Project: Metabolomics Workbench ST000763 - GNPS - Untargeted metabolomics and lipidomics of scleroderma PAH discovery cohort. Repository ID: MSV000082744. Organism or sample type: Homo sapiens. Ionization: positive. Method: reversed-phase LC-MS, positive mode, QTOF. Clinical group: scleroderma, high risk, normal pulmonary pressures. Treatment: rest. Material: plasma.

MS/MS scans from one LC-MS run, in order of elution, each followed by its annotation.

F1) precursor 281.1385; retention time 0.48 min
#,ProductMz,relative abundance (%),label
1,69.036,15.42,
2,91.056,12.26,
3,105.067,8.26,
4,107.087,34.86,C8H11+
5,119.086,11.21,C9H11+
6,129.055,7.60,C6H9O3+
7,133.069,13.11,
8,135.080,100.00,C9H11O+
9,147.065,18.69,C6H11O4+
10,281.137,63.09,precursor
Call: The ion is C15H21O5+.
Candidates for C15H22O6 [M+H-H2O]+, with the chance of each: Cc1ccc(C2OC(CO)C(O)C(C(O)CO)O2)cc1C: 0.27 | Cc1ccc(C2OCC(O)C(C(O)C(O)CO)O2)cc1C: 0.09 | Cc1ccc(C2OCC(O)C(C(O)C(O)CO)O2)c(C)c1: 0.07 | not listed: 0.57

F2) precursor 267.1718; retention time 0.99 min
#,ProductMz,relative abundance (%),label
1,57.072,1.80,
2,80.975,6.56,
3,98.985,100.00,H4O4P+
4,155.047,17.93,C4H12O4P+
5,211.109,15.89,C8H20O4P+
6,267.173,18.82,precursor
Call: C12H27O4P, seen as [M+H]+; assigned to Tributyl phosphate, CCCCOP(=O)(OCCCC)OCCCC. Class: Organic phosphoric acids and derivatives.
Candidates for C12H27O4P [M+H]+, with the chance of each: Tributyl phosphate, CCCCOP(=O)(OCCCC)OCCCC: 0.92 | not listed: 0.08

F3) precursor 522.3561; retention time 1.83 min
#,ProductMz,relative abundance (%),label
1,86.097,1.39,C5H12N+
2,104.107,6.04,C5H14NO+
3,125.001,1.41,C2H6O4P+
4,184.074,26.10,C5H15NO4P+
5,258.110,0.76,
6,339.292,1.52,C21H39O3+
7,402.202,0.55,
8,445.271,0.73,
9,504.345,10.28,C26H51NO6P+
10,522.356,100.00,precursor
Call: Lipid: LPC 18:1 (C26H52NO7P, [M+H]+).

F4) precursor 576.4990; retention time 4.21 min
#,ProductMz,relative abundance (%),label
1,279.233,45.51,C18H31O2+
2,319.265,2.37,
3,375.328,2.79,
4,433.157,2.57,
5,439.445,2.88,
6,523.451,8.30,C36H59O2+
7,531.269,2.73,
8,541.463,18.84,C36H61O3+
9,559.473,100.00,C36H63O4+
10,576.497,68.31,precursor
Call: C36H66NO4+; most likely C36H62O4 as [M+NH4]+. No structure assigned.

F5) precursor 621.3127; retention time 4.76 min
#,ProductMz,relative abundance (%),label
1,223.052,6.22,C11H12O3P+
2,271.206,4.00,C19H27O+
3,279.115,5.50,C15H20O3P+
4,335.177,5.63,
5,397.060,2.13,C17H19O7P2+
6,433.154,2.10,C19H31O7P2+
7,453.122,10.02,C21H27O7P2+
8,509.186,32.18,C25H35O7P2+
9,565.247,21.08,C29H43O7P2+
10,621.311,100.00,precursor
Call: C33H51O7P2+; most likely C33H50O7P2 as [M+H]+. No structure assigned.
Candidates for C33H50O7P2 [M+H]+, with the chance of each: CC(C)(C)c1ccc(OP2OCC3(CO2)COP(=O)(Oc2ccc(C(C)(C)C)cc2C(C)(C)C)OC3)c(C(C)(C)C)c1: 0.30 | CC(C)(C)c1ccc(OP2(=O)OCC3(CO2)COP(=O)(c2ccc(C(C)(C)C)cc2C(C)(C)C)OC3)c(C(C)(C)C)c1 (in silico): 0.04 | not listed: 0.66

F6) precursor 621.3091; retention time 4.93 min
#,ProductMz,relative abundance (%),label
1,215.140,1.67,
2,223.052,5.62,C11H12O3P+
3,271.205,3.16,C19H27O+
4,279.114,5.18,
5,335.180,5.80,
6,433.155,1.98,C19H31O7P2+
7,453.124,10.76,C21H27O7P2+
8,509.185,28.27,C25H35O7P2+
9,565.248,19.90,C29H43O7P2+
10,621.310,100.00,precursor
Call: C33H51O7P2+; most likely C33H50O7P2 as [M+H]+. No structure assigned.
Candidates for C33H50O7P2 [M+H]+, with the chance of each: CC(C)(C)c1ccc(OP2OCC3(CO2)COP(=O)(Oc2ccc(C(C)(C)C)cc2C(C)(C)C)OC3)c(C(C)(C)C)c1: 0.30 | CC(C)(C)c1ccc(OP2(=O)OCC3(CO2)COP(=O)(c2ccc(C(C)(C)C)cc2C(C)(C)C)OC3)c(C(C)(C)C)c1 (in silico): 0.04 | not listed: 0.66

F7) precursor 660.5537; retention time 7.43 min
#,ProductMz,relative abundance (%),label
1,289.251,7.09,
2,311.253,7.83,
3,337.274,43.87,C21H37O3+
4,339.296,7.23,
5,363.289,25.88,C23H39O3+
6,389.303,5.23,C25H41O3+
7,625.524,29.79,C41H69O4+
8,625.544,6.43,C41H71NO3+•
9,643.529,61.77,C41H71O5+
10,660.555,100.00,precursor
Call: DG 18:2_20:3, C41H70O5, [M+NH4]+; diacylglycerol by its class-specific fragments.

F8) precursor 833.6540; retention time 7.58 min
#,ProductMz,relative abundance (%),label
1,171.150,1.47,C9H19N2O+
2,184.073,2.93,
3,185.073,0.82,
4,650.532,2.41,
5,650.581,9.46,
6,774.526,1.50,
7,774.580,17.91,C44H82NNaO6P+
8,775.646,12.08,
9,831.028,1.01,
10,833.652,100.00,precursor
Call: Lipid SM 42:3;O2 (C47H91N2O6P, [M+Na]+); chains and positions are not fixed.

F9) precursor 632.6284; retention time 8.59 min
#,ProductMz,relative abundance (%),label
1,262.248,0.73,
2,263.255,1.47,
3,266.284,11.82,C18H36N+
4,268.298,0.80,
5,284.292,2.46,
6,349.345,1.55,
7,366.383,1.23,
8,614.622,21.42,C42H80NO+
9,615.630,0.56,
10,632.633,100.00,precursor
Call: The ion is C42H82NO2+.
Candidates for C42H81NO2 [M+H]+, with the chance of each: N-[(E,2S,3R)-3-hydroxyoctadec-4-en-2-yl]tetracos-15-enamide, CCCCCCCCC=CCCCCCCCCCCCCCC(=O)NC(C)C(O)C=CCCCCCCCCCCCCC: 0.30 | CCCCCCCCC=CCCCCCCCCCCCCCC(=O)NCCC(O)C=CCCCCCCCCCCCCC (in silico): 0.03 | N-[(E,2R)-1-hydroxyoctadec-4-en-2-yl]tetracos-15-enamide, CCCCCCCCC=CCCCCCCCCCCCCCC(=O)NC(CO)CC=CCCCCCCCCCCCCC: 0.03 | not listed: 0.64

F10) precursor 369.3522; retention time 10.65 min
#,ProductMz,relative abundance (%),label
1,133.102,8.74,C10H13+
2,135.118,14.55,C10H15+
3,147.117,25.56,C11H15+
4,149.133,9.96,C11H17+
5,161.133,25.42,C12H17+
6,175.149,12.02,C13H19+
7,215.180,8.94,C16H23+
8,243.212,8.56,C18H27+
9,259.242,7.98,C19H31+
10,369.352,100.00,precursor
Call: The ion is C27H45+.

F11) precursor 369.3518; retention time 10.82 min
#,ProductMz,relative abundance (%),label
1,119.085,7.26,C9H11+
2,133.101,7.28,C10H13+
3,135.117,12.28,C10H15+
4,147.117,21.04,C11H15+
5,149.133,8.00,C11H17+
6,161.133,22.08,C12H17+
7,175.148,9.69,C13H19+
8,215.180,7.63,C16H23+
9,243.212,6.15,C18H27+
10,369.352,100.00,precursor
Call: The ion is C27H45+.
